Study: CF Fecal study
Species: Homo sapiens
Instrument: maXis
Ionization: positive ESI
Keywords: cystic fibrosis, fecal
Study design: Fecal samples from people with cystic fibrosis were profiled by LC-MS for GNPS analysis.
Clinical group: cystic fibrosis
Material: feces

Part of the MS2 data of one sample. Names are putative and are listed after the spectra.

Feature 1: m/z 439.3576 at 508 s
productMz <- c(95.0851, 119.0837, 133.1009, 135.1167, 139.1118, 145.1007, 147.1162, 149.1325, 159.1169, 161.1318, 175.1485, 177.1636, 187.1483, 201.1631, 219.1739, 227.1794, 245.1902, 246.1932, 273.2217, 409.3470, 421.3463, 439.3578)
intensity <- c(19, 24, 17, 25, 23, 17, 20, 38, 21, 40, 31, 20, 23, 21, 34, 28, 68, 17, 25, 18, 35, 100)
ann <- c("C7H11+", NA, "C10H13+", "C10H15+", "C9H15O+", "C11H13+", "C11H15+", "C11H17+", "C12H15+", "C12H17+", "C13H19+", "C13H21+", "C14H19+", "C15H21+", "C15H23O+", "C17H23+", "C17H25O+", NA, "C19H29O+", "C29H45O+", "C30H45O+", "precursor")
Feature 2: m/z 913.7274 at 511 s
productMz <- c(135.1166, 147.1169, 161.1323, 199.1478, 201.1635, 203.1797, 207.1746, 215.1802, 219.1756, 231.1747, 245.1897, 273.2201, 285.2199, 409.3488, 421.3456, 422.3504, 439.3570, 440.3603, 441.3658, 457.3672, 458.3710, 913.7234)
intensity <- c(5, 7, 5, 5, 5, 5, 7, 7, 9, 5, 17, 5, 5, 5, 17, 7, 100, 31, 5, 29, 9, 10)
ann <- c("C10H15+", "C11H15+", "C12H17+", "C15H19+", "C15H21+", "C15H23+", "C14H23O+", "C16H23+", NA, "C16H23O+", "C17H25O+", "C19H29O+", "C20H29O+", NA, "C30H45O+", NA, "C30H47O2+", NA, NA, "C30H49O3+", NA, "precursor")
Feature 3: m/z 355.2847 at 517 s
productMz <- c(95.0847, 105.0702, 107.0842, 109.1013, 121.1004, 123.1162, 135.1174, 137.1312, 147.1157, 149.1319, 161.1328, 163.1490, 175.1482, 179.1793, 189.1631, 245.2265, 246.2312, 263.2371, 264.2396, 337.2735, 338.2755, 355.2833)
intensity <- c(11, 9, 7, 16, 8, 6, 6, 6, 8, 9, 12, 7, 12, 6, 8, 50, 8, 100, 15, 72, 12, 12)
ann <- c("C7H11+", "C8H9+", NA, "C8H13+", "C9H13+", "C9H15+", "C10H15+", NA, NA, "C11H17+", "C12H17+", "C12H19+", "C13H19+", "C13H23+", "C14H21+", "C18H29+", NA, "C18H31O+", NA, "C21H37O3+", NA, "precursor")
Feature 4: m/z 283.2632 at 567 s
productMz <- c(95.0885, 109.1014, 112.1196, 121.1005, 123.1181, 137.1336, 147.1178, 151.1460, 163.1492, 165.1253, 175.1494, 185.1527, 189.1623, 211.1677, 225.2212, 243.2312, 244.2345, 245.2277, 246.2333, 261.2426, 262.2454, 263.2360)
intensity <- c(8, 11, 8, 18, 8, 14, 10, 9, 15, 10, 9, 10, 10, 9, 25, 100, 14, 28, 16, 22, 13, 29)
ann <- c(NA, "C8H13+", NA, "C9H13+", NA, NA, NA, NA, NA, NA, NA, "C11H21O2+", NA, NA, "C15H29O+", "C15H31O2+", NA, NA, "C18H30+•", NA, NA, NA)
Feature 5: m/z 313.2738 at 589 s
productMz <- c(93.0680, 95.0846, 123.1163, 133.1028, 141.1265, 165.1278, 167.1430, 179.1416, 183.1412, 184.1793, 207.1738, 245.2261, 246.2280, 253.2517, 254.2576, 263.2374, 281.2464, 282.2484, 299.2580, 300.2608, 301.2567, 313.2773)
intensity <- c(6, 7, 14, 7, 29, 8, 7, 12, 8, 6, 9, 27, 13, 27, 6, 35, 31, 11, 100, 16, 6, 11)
ann <- c(NA, "C7H11+", "C9H15+", NA, "C9H17O+", "C11H17O+", "C11H19O+", NA, NA, NA, NA, "C18H29+", NA, "C17H33O+", NA, "C18H31O+", "C18H33O2+", NA, "C18H35O3+", NA, NA, "precursor")
Feature 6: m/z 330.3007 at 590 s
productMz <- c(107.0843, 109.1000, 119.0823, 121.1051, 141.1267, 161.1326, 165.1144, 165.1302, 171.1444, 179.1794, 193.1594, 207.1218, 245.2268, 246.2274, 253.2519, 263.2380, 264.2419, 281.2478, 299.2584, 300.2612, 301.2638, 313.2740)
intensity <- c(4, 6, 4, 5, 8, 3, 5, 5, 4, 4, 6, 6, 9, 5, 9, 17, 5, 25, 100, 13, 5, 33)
ann <- c(NA, NA, NA, NA, "C9H17O+", NA, NA, NA, NA, "C13H23+", NA, NA, "C18H29+", NA, "C17H33O+", "C18H31O+", NA, "C18H33O2+", "C18H35O3+", NA, NA, "C19H37O3+")
Feature 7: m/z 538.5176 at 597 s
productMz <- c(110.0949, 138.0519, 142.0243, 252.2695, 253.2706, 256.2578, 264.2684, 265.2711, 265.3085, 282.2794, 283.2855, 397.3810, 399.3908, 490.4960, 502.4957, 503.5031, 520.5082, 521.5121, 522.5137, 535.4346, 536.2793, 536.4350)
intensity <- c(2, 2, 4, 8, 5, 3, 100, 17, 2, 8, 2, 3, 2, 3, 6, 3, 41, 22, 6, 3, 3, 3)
ann <- c(NA, NA, NA, "C17H34N+", NA, NA, "C18H34N+", NA, NA, "C18H36NO+", NA, NA, NA, NA, "C34H64NO+", NA, "C34H66NO2+", NA, NA, NA, NA, NA)
Feature 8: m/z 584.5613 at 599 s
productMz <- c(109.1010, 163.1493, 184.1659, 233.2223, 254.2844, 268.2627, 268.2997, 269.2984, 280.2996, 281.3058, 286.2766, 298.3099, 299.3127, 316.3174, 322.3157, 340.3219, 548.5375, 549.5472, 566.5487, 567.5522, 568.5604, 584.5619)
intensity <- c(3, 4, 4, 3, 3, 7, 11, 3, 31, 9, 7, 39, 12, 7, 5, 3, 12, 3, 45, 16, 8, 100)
ann <- c("C8H13+", NA, NA, NA, "C17H36N+", "C17H34NO+", "C18H38N+", NA, "C19H38N+", NA, NA, "C19H40NO+", NA, NA, NA, "C21H42NO2+", "C36H70NO2+", NA, "C36H72NO3+", NA, NA, "precursor")
Feature 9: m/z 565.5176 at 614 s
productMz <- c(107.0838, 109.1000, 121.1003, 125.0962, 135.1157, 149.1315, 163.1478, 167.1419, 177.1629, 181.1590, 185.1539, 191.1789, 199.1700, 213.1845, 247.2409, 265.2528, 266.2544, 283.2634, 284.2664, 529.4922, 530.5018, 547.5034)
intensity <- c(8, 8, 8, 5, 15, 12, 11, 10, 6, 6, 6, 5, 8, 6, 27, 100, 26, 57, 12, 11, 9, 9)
ann <- c(NA, NA, "C9H13+", "C8H13O+", NA, "C11H17+", "C12H19+", NA, "C13H21+", "C12H21O+", "C11H21O2+", "C14H23+", "C12H23O2+", "C13H25O2+", "C18H31+", "C18H33O+", NA, "C18H35O2+", NA, NA, NA, NA)
Feature 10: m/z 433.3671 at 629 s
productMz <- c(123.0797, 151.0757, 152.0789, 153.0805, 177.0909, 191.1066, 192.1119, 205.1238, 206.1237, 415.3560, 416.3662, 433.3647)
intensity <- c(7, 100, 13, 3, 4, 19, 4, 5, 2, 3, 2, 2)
ann <- c("C8H11O+", "C9H11O2+", NA, NA, "C11H13O2+", "C12H15O2+", NA, NA, NA, NA, NA, "precursor")
Feature 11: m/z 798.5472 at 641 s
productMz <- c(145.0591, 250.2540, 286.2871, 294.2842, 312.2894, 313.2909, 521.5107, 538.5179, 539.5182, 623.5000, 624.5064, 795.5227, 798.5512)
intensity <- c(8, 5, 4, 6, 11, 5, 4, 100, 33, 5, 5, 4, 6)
ann <- c(NA, "C17H32N+", NA, NA, "C19H38NO2+", NA, NA, "C34H68NO3+", NA, "C34H72O7P+", "C33H70NO9+", NA, "precursor")
Feature 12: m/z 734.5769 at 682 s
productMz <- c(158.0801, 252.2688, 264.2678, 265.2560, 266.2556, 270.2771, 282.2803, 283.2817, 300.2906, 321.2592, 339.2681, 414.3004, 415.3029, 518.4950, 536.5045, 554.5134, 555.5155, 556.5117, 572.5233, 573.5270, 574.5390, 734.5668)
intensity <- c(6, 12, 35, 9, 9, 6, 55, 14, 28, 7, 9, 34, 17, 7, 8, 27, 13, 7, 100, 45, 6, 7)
ann <- c("C7H12NO3+", "C17H34N+", "C18H34N+", NA, NA, NA, "C18H36NO+", NA, "C18H38NO2+", "C24H33+", "C24H35O+", NA, NA, NA, "C34H66NO3+", "C34H68NO4+", NA, "C37H66NO2+", "C34H70NO5+", NA, "C34H72NO5+", NA)
Feature 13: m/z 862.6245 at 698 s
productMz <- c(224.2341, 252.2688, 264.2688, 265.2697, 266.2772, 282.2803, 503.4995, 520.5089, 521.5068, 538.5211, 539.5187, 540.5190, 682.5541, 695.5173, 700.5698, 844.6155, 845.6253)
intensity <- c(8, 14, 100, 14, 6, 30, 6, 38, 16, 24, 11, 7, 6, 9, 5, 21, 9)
ann <- c(NA, "C17H34N+", "C18H34N+", NA, NA, "C18H36NO+", NA, "C34H66NO2+", NA, "C34H68NO3+", NA, NA, NA, NA, NA, "C46H86NO12+", NA)
Feature 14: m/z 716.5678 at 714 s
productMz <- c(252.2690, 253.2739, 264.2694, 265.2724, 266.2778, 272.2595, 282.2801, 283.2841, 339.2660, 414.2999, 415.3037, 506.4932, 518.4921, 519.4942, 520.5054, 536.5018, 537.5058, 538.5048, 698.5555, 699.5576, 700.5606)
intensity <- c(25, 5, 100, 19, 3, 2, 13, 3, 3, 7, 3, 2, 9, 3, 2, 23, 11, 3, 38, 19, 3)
ann <- c("C17H34N+", NA, "C18H34N+", NA, NA, "C16H34NO2+", "C18H36NO+", NA, NA, NA, NA, "C33H64NO2+", "C34H64NO2+", NA, NA, "C34H66NO3+", NA, NA, "C40H76NO8+", NA, NA)
Feature 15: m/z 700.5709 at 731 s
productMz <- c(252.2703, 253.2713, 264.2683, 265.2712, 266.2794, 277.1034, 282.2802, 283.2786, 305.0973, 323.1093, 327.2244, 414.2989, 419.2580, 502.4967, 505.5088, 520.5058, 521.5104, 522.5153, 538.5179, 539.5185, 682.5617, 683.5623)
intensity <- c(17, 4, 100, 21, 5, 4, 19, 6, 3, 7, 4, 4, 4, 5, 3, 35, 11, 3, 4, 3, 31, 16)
ann <- c(NA, NA, "C18H34N+", NA, NA, NA, "C18H36NO+", NA, NA, NA, NA, NA, NA, "C34H64NO+", NA, "C34H66NO2+", NA, NA, NA, NA, "C40H76NO7+", NA)
Feature 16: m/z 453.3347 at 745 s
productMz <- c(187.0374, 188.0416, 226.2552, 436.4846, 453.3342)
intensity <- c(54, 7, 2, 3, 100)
ann <- c("C9H8NaO3+", NA, NA, NA, "precursor")
Feature 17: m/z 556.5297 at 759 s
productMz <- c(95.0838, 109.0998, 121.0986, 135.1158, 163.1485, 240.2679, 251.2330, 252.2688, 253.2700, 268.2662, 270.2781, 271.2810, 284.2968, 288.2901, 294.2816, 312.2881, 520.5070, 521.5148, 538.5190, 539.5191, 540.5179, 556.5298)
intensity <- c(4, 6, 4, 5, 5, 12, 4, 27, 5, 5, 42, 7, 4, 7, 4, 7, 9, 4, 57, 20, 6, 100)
ann <- c(NA, NA, NA, "C10H15+", "C12H19+", "C16H34N+", NA, "C17H34N+", NA, NA, "C17H36NO+", NA, NA, "C17H38NO2+", NA, "C19H38NO2+", "C34H66NO2+", NA, "C34H68NO3+", NA, NA, "precursor")
Feature 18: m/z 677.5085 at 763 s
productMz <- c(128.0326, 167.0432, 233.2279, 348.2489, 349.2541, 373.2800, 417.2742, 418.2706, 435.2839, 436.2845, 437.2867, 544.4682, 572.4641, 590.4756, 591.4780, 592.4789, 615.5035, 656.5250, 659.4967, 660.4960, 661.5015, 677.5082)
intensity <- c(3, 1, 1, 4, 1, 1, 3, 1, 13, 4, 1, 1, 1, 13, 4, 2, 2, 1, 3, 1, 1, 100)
ann <- c("C3H7NNaO3+", "C5H8N2NaO3+", NA, "C19H35NNaO3+", NA, NA, "C22H38N2NaO4+", NA, "C22H40N2NaO5+", NA, NA, "C33H63NNaO3+", NA, NA, NA, NA, "C36H68N2NaO4+", NA, "C37H68N2NaO6+", NA, NA, "precursor")
Feature 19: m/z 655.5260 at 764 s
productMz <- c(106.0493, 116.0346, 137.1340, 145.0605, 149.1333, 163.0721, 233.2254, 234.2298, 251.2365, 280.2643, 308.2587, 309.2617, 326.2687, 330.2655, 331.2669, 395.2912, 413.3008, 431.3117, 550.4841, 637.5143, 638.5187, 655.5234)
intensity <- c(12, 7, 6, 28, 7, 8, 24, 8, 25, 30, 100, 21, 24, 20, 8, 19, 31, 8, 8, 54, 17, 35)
ann <- c("C3H8NO3+", "C4H6NO3+", NA, "C5H9N2O3+", "C11H17+", "C5H11N2O4+", "C17H29+", NA, "C17H31O+", "C18H34NO+", "C19H34NO2+", NA, "C19H36NO3+", "C18H36NO4+", NA, "C22H39N2O4+", "C22H41N2O5+", "C22H43N2O6+", "C34H64NO4+", "C37H69N2O6+", NA, "precursor")
Feature 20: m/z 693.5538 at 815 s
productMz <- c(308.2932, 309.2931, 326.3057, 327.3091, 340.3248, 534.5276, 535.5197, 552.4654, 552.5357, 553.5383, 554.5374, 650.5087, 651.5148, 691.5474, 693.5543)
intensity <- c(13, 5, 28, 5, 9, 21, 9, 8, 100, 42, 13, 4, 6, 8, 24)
ann <- c("C20H38NO+", NA, "C20H40NO2+", NA, NA, NA, "C34H67N2O2+", NA, "C35H70NO3+", NA, NA, "C35H73NO7P+", NA, NA, NA)

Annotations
1 (439.3576): Composition C30H47O2+; not identified further. Estimated probability 1.00.
2 (913.7274): Composition C60H97O6+; not identified further. Class: Prenol lipids. Estimated probability 0.93.
3 (355.2847): Likely formula C21H38O4 ([M+H]+, ion C21H39O4+). Class: Fatty Acyls. Estimated probability 0.95.
4 (283.2632): Composition C18H35O2+; not identified further.
Chance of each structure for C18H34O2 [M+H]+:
11E-Hexadecenyl acetate, CCCCC=CCCCCCCCCCCOC(C)=O, p=0.16
10Z-Hexadecenyl acetate, CCCCCC=CCCCCCCCCCOC(C)=O, p=0.06
9E-hexadecenyl acetate, CCCCCCC=CCCCCCCCCOC(C)=O, p=0.05
something else, p=0.73
5 (313.2738): Likely formula C19H36O3 ([M+H]+, ion C19H37O3+). Class: Fatty Acyls. Estimated probability 0.91.
Chance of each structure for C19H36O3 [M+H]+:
Methyl 10-oxooctadecanoate, CCCCCCCCC(=O)CCCCCCCCC(=O)OC, p=0.44
something else, p=0.56
6 (330.3007): Likely formula C19H36O3 ([M+NH4]+, ion C19H40NO3+). Class: Fatty Acyls.
Chance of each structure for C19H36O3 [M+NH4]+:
Methyl 10-oxooctadecanoate, CCCCCCCCC(=O)CCCCCCCCC(=O)OC, p=0.26
Methyl 12-oxooctadecanoate, CCCCCCC(=O)CCCCCCCCCCC(=O)OC, p=0.05
Methyl 9-oxooctadecanoate, CCCCCCCCCC(=O)CCCCCCCC(=O)OC, p=0.03
something else, p=0.66
7 (538.5176): [M+H]+ of Cer 18:1;O2/16:0, C34H67NO3 (rule-based lipid annotation). Double-bond positions are not determined.
8 (584.5613): Likely formula C36H73NO4 ([M+H]+, ion C36H74NO4+). Class: Sphingolipids. Estimated probability 0.97.
9 (565.5176): Composition C36H69O4+; not identified further. Class: Fatty Acyls.
10 (433.3671): Likely formula C28H48O3 ([M+H]+, ion C28H49O3+). Class: Prenol lipids.
Chance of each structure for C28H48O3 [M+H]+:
13'-Hydroxy-gamma-tocopherol, Cc1c(O)cc2c(c1C)OC(C)(CCCC(C)CCCC(C)CCCC(C)CO)CC2, p=0.30
Cc1cc(O)c(C)c2c1OC(C)(CCCC(C)CCCC(C)CCCC(C)CO)CC2 (in silico), p=0.04
something else, p=0.66
11 (798.5472): Likely formula C40H80NO12P ([M+H]+, ion C40H81NO12P+). Class: Sphingolipids.
12 (734.5769): Likely formula C40H79NO10 ([M+H]+, ion C40H80NO10+). Class: Sphingolipids. Estimated probability 0.95.
13 (862.6245): C46H87NO13, [M+H]+: Hex2Cer 18:1;O2/16:0 or an isomer (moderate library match). Belongs to dihexosylceramide.
14 (716.5678): [M+H]+ of C40H77NO9. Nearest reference: HexCer 34:1;O3; the fit is partial. Only the total of carbons and double bonds is known. Class: hexosylceramide.
15 (700.5709): Head-group and chain ions give hexosylceramide: HexCer 18:1;O2/16:0, C40H77NO8, [M+H]+. Double-bond positions are not determined.
16 (453.3347): Composition C28H46NaO3+; not identified further. Another ion of the same compound would help confirm this.
17 (556.5297): Likely formula C34H69NO4 ([M+H]+, ion C34H70NO4+). Class: Sphingolipids. Estimated probability 0.98.
18 (677.5085): Likely formula C37H70N2O7 ([M+Na]+, ion C37H70N2NaO7+). Class: Carboxylic acids and derivatives. Estimated probability 0.97.
Chance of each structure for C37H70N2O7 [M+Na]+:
CC(C)CCCCCCCCCCCC(=O)OC(CCCCCCCCCCCC(C)C)CC(=O)NCC(=O)NC(CO)C(=O)O, p=0.48
NAGlySer 15:0/17:0, CCCCCCCCCCCCCCC(=O)OC(CCCCCCCC)CCCCCCCC(=O)NCC(=O)NC(CO)C(=O)O, p=0.07
CCCC(C)CCCCCCCCCC(CC(=O)NCC(=O)NC(CO)C(=O)O)OC(=O)CCCCCCCCCCCC(C)C, p=0.05
something else, p=0.40
19 (655.5260): Likely formula C37H70N2O7 ([M+H]+, ion C37H71N2O7+). Class: Carboxylic acids and derivatives.
Chance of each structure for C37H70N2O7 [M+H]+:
CC(C)CCCCCCCCCCCC(=O)OC(CCCCCCCCCCCC(C)C)CC(=O)NCC(=O)NC(CO)C(=O)O, p=0.49
NAGlySer 15:0/17:0, CCCCCCCCCCCCCCC(=O)OC(CCCCCCCC)CCCCCCCC(=O)NCC(=O)NC(CO)C(=O)O, p=0.05
something else, p=0.46
20 (693.5538): [M+H]+ of PE-Cer 35:0;O3, C37H77N2O7P.
